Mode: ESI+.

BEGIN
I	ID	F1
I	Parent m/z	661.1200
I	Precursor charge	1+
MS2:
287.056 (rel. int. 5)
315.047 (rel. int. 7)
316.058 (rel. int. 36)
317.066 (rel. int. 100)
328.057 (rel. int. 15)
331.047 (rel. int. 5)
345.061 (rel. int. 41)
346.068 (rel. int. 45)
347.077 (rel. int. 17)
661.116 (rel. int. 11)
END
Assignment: Unassigned. RT 7.1 min.

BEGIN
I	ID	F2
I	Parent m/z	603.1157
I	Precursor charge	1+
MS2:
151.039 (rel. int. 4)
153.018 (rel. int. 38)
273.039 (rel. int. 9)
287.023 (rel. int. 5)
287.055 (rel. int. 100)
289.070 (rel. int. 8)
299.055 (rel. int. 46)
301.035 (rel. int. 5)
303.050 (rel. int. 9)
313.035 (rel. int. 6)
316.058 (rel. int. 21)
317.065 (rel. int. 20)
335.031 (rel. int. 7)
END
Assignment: No annotation. RT 7.1 min.

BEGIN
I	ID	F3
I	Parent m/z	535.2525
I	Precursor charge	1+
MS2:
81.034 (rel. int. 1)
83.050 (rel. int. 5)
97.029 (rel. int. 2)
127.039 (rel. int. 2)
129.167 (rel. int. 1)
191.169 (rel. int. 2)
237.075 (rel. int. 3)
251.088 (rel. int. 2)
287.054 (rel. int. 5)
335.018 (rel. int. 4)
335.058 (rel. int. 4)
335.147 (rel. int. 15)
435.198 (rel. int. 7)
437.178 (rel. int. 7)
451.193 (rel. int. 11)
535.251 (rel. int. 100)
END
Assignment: Ion C26H40NaO10+, likely [M+Na]+ of C26H40O10; structure open. RT 7.2 min.
Fragment ions: 81.034 = C5H5O+; 83.050 = C5H7O+; 97.029 = C5H5O2+; 127.039 = C6H7O3+; 287.054 = C15H11O6+; 335.147 = C16H24NaO6+; 435.198 = C21H32NaO8+; 437.178 = C20H30NaO9+; 535.251 = precursor

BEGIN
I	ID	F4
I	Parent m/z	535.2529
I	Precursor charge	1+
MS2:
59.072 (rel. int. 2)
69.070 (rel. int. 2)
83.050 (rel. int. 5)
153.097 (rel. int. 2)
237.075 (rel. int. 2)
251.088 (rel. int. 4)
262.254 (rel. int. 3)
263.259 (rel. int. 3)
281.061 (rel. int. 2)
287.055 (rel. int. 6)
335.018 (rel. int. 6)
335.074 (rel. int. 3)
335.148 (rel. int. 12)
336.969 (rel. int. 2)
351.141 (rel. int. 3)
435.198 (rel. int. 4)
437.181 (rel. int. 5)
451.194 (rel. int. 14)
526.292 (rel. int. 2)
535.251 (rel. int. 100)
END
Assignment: Ion C26H40NaO10+, likely [M+Na]+ of C26H40O10; structure open. RT 7.2 min.
Fragment ions: 69.070 = C5H9+; 83.050 = C5H7O+; 287.055 = C15H11O6+; 335.074 = C14H16NaO8+; 335.148 = C16H24NaO6+; 351.141 = C16H24NaO7+; 435.198 = C21H32NaO8+; 437.181 = C22H29O9+; 451.194 = C21H32NaO9+; 535.251 = precursor

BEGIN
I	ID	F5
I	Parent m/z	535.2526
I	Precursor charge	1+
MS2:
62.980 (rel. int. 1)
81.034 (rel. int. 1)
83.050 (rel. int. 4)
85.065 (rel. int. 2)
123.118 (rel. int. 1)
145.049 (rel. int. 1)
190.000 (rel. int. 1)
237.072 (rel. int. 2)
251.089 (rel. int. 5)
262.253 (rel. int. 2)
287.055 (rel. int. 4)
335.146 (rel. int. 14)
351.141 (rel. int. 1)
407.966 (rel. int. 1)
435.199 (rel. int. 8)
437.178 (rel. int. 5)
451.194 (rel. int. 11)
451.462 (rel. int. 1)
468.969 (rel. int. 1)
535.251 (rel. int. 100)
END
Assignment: Ion C26H40NaO10+, likely [M+Na]+ of C26H40O10; structure open. RT 7.2 min.
Fragment ions: 81.034 = C5H5O+; 83.050 = C5H7O+; 85.065 = C5H9O+; 123.118 = C9H15+; 145.049 = C6H9O4+; 251.089 = C11H16NaO5+; 287.055 = C15H11O6+; 335.146 = C16H24NaO6+; 351.141 = C16H24NaO7+; 435.199 = C21H32NaO8+; 437.178 = C20H30NaO9+; 451.194 = C21H32NaO9+; 535.251 = precursor

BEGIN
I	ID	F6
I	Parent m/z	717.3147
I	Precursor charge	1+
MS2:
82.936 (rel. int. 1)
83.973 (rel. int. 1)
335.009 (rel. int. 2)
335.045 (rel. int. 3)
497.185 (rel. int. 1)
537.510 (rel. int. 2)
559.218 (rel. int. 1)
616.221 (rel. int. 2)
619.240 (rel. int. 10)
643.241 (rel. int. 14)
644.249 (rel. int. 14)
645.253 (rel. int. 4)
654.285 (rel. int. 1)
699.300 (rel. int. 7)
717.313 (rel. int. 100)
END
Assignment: No annotation. RT 7.2 min.

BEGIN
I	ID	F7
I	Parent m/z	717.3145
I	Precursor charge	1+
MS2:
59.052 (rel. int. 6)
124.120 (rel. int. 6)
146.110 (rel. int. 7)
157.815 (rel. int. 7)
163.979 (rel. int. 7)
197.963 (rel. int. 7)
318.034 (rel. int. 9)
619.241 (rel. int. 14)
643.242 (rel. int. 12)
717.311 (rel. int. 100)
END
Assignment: Unassigned. RT 7.3 min.

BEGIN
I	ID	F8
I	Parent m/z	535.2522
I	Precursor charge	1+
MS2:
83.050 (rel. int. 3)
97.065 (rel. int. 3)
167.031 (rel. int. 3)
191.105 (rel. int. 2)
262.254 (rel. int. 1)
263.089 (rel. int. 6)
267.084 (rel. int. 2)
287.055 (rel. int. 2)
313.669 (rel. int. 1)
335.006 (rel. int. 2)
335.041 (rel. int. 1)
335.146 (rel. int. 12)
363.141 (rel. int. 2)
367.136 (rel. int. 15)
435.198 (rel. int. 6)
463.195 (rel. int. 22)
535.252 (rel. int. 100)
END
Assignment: Ion C26H40NaO10+, likely [M+Na]+ of C26H40O10; structure open. Class: Saccharolipids. RT 7.3 min.
Fragment ions: 83.050 = C5H7O+; 97.065 = C6H9O+; 167.031 = C6H8NaO4+; 191.105 = C10H16NaO2+; 263.089 = C12H16NaO5+; 267.084 = C11H16NaO6+; 287.055 = C15H11O6+; 335.146 = C16H24NaO6+; 363.141 = C17H24NaO7+; 367.136 = C16H24NaO8+; 435.198 = C21H32NaO8+; 463.195 = C22H32NaO9+; 535.252 = precursor
Structure candidates for C26H40O10 [M+Na]+, most likely first: 10% C=CC(C)(CC=CC(C)(C)OO)OC1OC(CO)C(OC(=O)C(C)=CC)C(OC(=O)C(C)=CC)C1O; 3% C=CC(C)(CCC(OO)C(=C)C)OC1OC(CO)C(OC(=O)C(C)=CC)C(OC(=O)C(C)=CC)C1O; 87% other

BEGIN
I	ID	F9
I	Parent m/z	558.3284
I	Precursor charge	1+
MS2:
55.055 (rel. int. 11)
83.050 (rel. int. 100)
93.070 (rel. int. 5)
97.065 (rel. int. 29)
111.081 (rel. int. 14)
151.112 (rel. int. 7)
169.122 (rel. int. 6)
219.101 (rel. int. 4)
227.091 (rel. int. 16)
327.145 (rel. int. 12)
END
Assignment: Ion C28H48NO10+, likely [M+NH4]+ of C28H44O10; structure open. RT 7.3 min.
Fragment ions: 55.055 = C4H7+; 83.050 = C5H7O+; 93.070 = C7H9+; 97.065 = C6H9O+; 111.081 = C7H11O+; 151.112 = C10H15O+; 169.122 = C10H17O2+; 219.101 = C13H15O3+; 227.091 = C11H15O5+; 327.145 = C16H23O7+

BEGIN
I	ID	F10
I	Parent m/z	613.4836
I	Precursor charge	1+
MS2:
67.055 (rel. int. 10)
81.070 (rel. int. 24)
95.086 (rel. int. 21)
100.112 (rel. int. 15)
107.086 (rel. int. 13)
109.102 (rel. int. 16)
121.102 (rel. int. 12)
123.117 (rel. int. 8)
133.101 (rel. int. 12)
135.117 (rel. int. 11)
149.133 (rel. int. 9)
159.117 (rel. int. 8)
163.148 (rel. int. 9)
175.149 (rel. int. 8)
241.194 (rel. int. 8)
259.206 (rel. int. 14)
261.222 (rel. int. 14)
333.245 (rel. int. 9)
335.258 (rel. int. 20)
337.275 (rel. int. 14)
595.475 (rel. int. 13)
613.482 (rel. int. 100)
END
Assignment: Ion C39H65O5+, likely [M+H]+ of C39H64O5; structure open. RT 7.3 min.
Fragment ions: 67.055 = C5H7+; 81.070 = C6H9+; 95.086 = C7H11+; 107.086 = C8H11+; 109.102 = C8H13+; 121.102 = C9H13+; 123.117 = C9H15+; 133.101 = C10H13+; 135.117 = C10H15+; 149.133 = C11H17+; 159.117 = C12H15+; 163.148 = C12H19+; 175.149 = C13H19+; 259.206 = C18H27O+; 261.222 = C18H29O+; 335.258 = C21H35O3+; 337.275 = C21H37O3+; 595.475 = C39H63O4+; 613.482 = precursor

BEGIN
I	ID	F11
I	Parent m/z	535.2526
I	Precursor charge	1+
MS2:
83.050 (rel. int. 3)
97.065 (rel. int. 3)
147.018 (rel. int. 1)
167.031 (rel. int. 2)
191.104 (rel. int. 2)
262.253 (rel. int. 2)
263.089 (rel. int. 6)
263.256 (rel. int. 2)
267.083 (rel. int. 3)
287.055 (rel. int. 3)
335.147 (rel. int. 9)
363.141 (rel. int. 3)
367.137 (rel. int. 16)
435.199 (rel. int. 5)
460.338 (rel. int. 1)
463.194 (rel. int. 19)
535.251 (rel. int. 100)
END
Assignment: Ion C26H40NaO10+, likely [M+Na]+ of C26H40O10; structure open. RT 7.3 min.
Fragment ions: 83.050 = C5H7O+; 97.065 = C6H9O+; 167.031 = C6H8NaO4+; 191.104 = C10H16NaO2+; 263.089 = C12H16NaO5+; 267.083 = C11H16NaO6+; 287.055 = C15H11O6+; 335.147 = C16H24NaO6+; 363.141 = C17H24NaO7+; 367.137 = C16H24NaO8+; 435.199 = C21H32NaO8+; 463.194 = C22H32NaO9+; 535.251 = precursor
Structure candidates for C26H40O10 [M+Na]+, most likely first: 10% C=CC(C)(CC=CC(C)(C)OO)OC1OC(CO)C(OC(=O)C(C)=CC)C(OC(=O)C(C)=CC)C1O; 3% C=CC(C)(CCC(OO)C(=C)C)OC1OC(CO)C(OC(=O)C(C)=CC)C(OC(=O)C(C)=CC)C1O; 87% other

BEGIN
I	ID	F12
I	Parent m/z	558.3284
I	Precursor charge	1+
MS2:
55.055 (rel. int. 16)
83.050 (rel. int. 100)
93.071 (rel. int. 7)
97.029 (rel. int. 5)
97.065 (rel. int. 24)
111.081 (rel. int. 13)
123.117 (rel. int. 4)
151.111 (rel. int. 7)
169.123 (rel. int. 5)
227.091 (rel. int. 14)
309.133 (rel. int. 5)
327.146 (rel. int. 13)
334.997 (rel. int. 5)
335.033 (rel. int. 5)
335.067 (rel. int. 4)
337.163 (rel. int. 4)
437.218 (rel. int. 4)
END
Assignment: Ion C28H48NO10+, likely [M+NH4]+ of C28H44O10; structure open. Class: Saccharolipids. RT 7.3 min.
Fragment ions: 55.055 = C4H7+; 83.050 = C5H7O+; 93.071 = C7H9+; 97.029 = C5H5O2+; 97.065 = C6H9O+; 111.081 = C7H11O+; 123.117 = C9H15+; 151.111 = C10H15O+; 169.123 = C10H17O2+; 227.091 = C11H15O5+; 309.133 = C16H21O6+

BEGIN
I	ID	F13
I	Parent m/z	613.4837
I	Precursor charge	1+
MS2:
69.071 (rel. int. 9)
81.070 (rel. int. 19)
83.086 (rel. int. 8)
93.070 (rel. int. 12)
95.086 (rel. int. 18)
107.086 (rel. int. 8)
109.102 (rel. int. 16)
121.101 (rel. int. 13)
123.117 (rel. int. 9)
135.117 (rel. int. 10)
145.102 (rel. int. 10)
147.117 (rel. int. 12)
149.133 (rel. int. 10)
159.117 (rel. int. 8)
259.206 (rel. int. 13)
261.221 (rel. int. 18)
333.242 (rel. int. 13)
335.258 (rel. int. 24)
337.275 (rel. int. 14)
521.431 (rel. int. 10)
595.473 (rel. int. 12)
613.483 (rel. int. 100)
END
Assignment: Ion C39H65O5+, likely [M+H]+ of C39H64O5; structure open. Class: Glycerolipids. RT 7.3 min.
Fragment ions: 69.071 = C5H9+; 81.070 = C6H9+; 83.086 = C6H11+; 93.070 = C7H9+; 95.086 = C7H11+; 107.086 = C8H11+; 109.102 = C8H13+; 121.101 = C9H13+; 123.117 = C9H15+; 135.117 = C10H15+; 145.102 = C11H13+; 147.117 = C11H15+; 149.133 = C11H17+; 159.117 = C12H15+; 259.206 = C18H27O+; 261.221 = C18H29O+; 333.242 = C21H33O3+; 335.258 = C21H35O3+; 337.275 = C21H37O3+; 595.473 = C39H63O4+; 613.483 = precursor

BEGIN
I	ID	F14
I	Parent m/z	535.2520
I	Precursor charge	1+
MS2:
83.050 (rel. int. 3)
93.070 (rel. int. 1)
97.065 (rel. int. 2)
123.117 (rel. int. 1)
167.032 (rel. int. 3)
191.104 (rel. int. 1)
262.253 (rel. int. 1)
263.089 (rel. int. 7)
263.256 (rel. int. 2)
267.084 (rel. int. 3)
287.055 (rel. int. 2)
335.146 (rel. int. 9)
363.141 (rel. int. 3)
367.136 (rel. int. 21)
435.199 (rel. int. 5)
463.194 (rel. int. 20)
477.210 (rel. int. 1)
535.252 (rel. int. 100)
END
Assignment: Ion C26H40NaO10+, likely [M+Na]+ of C26H40O10; structure open. RT 7.3 min.
Fragment ions: 83.050 = C5H7O+; 93.070 = C7H9+; 97.065 = C6H9O+; 123.117 = C9H15+; 167.032 = C6H8NaO4+; 191.104 = C10H16NaO2+; 263.089 = C12H16NaO5+; 267.084 = C11H16NaO6+; 287.055 = C15H11O6+; 335.146 = C16H24NaO6+; 363.141 = C17H24NaO7+; 367.136 = C16H24NaO8+; 435.199 = C21H32NaO8+; 463.194 = C22H32NaO9+; 477.210 = C23H34NaO9+; 535.252 = precursor
Structure candidates for C26H40O10 [M+Na]+, most likely first: 10% C=CC(C)(CC=CC(C)(C)OO)OC1OC(CO)C(OC(=O)C(C)=CC)C(OC(=O)C(C)=CC)C1O; 3% C=CC(C)(CCC(OO)C(=C)C)OC1OC(CO)C(OC(=O)C(C)=CC)C(OC(=O)C(C)=CC)C1O; 87% other

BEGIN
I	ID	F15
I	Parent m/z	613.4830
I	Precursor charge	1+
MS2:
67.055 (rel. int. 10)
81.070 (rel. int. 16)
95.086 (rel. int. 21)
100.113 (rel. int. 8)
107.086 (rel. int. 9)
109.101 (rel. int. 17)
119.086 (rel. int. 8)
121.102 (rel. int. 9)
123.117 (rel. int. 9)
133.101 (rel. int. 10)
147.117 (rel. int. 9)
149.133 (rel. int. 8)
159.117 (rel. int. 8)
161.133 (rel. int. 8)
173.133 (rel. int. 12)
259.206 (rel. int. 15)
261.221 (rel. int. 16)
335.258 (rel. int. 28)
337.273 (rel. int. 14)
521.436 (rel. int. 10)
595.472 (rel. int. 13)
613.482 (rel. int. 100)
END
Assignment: Ion C39H65O5+, likely [M+H]+ of C39H64O5; structure open. RT 7.3 min.
Fragment ions: 67.055 = C5H7+; 81.070 = C6H9+; 95.086 = C7H11+; 107.086 = C8H11+; 109.101 = C8H13+; 119.086 = C9H11+; 121.102 = C9H13+; 123.117 = C9H15+; 133.101 = C10H13+; 147.117 = C11H15+; 149.133 = C11H17+; 159.117 = C12H15+; 161.133 = C12H17+; 173.133 = C13H17+; 259.206 = C18H27O+; 261.221 = C18H29O+; 335.258 = C21H35O3+; 521.436 = C36H57O2+; 595.472 = C39H63O4+; 613.482 = precursor

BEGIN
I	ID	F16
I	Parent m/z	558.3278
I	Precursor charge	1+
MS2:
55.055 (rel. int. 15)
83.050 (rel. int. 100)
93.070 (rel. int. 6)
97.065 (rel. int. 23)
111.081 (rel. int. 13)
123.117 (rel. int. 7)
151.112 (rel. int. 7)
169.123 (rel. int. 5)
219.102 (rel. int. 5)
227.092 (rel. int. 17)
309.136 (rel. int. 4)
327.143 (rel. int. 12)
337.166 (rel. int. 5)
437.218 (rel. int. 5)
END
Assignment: Ion C28H48NO10+, likely [M+NH4]+ of C28H44O10; structure open. Class: Saccharolipids. RT 7.4 min.
Fragment ions: 55.055 = C4H7+; 83.050 = C5H7O+; 93.070 = C7H9+; 97.065 = C6H9O+; 111.081 = C7H11O+; 123.117 = C9H15+; 151.112 = C10H15O+; 169.123 = C10H17O2+; 219.102 = C13H15O3+; 227.092 = C11H15O5+; 327.143 = C16H23O7+; 337.166 = C18H25O6+

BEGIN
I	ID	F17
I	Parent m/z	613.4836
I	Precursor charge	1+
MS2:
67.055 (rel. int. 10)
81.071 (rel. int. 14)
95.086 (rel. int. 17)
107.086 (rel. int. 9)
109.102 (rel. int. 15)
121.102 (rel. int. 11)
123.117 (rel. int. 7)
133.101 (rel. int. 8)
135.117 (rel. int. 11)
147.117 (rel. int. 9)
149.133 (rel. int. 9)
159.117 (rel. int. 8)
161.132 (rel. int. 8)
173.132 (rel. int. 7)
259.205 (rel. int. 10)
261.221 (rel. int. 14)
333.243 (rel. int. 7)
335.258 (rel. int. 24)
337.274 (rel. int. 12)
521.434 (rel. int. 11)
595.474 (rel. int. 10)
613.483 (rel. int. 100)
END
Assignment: Ion C39H65O5+, likely [M+H]+ of C39H64O5; structure open. RT 7.4 min.
Fragment ions: 67.055 = C5H7+; 81.071 = C6H9+; 95.086 = C7H11+; 107.086 = C8H11+; 109.102 = C8H13+; 121.102 = C9H13+; 123.117 = C9H15+; 133.101 = C10H13+; 135.117 = C10H15+; 147.117 = C11H15+; 149.133 = C11H17+; 159.117 = C12H15+; 161.132 = C12H17+; 173.132 = C13H17+; 259.205 = C18H27O+; 261.221 = C18H29O+; 333.243 = C21H33O3+; 335.258 = C21H35O3+; 337.274 = C21H37O3+; 521.434 = C36H57O2+; 595.474 = C39H63O4+; 613.483 = precursor

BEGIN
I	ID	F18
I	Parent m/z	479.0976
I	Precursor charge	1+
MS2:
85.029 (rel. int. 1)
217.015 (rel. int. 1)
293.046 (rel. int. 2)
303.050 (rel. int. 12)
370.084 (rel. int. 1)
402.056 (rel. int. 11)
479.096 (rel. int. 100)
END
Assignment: No confident match or formula. RT 7.4 min.

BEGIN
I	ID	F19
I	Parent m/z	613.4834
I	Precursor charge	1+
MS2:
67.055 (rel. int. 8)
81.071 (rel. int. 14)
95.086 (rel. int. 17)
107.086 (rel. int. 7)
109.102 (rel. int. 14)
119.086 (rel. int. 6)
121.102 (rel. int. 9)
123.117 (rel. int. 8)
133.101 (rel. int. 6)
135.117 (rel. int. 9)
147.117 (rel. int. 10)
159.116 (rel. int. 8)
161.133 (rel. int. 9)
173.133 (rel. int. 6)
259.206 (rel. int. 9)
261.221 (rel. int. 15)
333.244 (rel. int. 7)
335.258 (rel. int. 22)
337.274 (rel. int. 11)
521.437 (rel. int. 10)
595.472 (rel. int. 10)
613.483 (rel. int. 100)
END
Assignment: Ion C39H65O5+, likely [M+H]+ of C39H64O5; structure open. RT 7.4 min.
Fragment ions: 67.055 = C5H7+; 81.071 = C6H9+; 95.086 = C7H11+; 107.086 = C8H11+; 109.102 = C8H13+; 119.086 = C9H11+; 121.102 = C9H13+; 123.117 = C9H15+; 133.101 = C10H13+; 135.117 = C10H15+; 147.117 = C11H15+; 159.116 = C12H15+; 161.133 = C12H17+; 173.133 = C13H17+; 259.206 = C18H27O+; 261.221 = C18H29O+; 333.244 = C21H33O3+; 335.258 = C21H35O3+; 337.274 = C21H37O3+; 521.437 = C36H57O2+; 595.472 = C39H63O4+; 613.483 = precursor

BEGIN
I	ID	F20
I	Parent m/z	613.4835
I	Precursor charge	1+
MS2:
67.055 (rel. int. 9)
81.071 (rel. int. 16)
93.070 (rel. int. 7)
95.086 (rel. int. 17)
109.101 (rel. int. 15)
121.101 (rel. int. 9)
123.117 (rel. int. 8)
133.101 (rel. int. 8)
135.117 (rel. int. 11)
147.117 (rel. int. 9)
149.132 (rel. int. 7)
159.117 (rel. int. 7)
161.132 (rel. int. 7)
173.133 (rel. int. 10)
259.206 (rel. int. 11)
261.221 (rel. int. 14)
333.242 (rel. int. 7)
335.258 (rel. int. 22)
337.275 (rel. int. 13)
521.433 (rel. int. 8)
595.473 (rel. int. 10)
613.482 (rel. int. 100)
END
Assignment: Ion C39H65O5+, likely [M+H]+ of C39H64O5; structure open. RT 7.4 min.
Fragment ions: 67.055 = C5H7+; 81.071 = C6H9+; 93.070 = C7H9+; 95.086 = C7H11+; 109.101 = C8H13+; 121.101 = C9H13+; 123.117 = C9H15+; 133.101 = C10H13+; 135.117 = C10H15+; 147.117 = C11H15+; 149.132 = C11H17+; 159.117 = C12H15+; 161.132 = C12H17+; 173.133 = C13H17+; 259.206 = C18H27O+; 261.221 = C18H29O+; 333.242 = C21H33O3+; 335.258 = C21H35O3+; 337.275 = C21H37O3+; 595.473 = C39H63O4+; 613.482 = precursor

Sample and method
Source: Euthamia graminifolia
Instrument: Orbitrap Fusion
Material: flower
Setting: botanical garden, adult live plants
Title: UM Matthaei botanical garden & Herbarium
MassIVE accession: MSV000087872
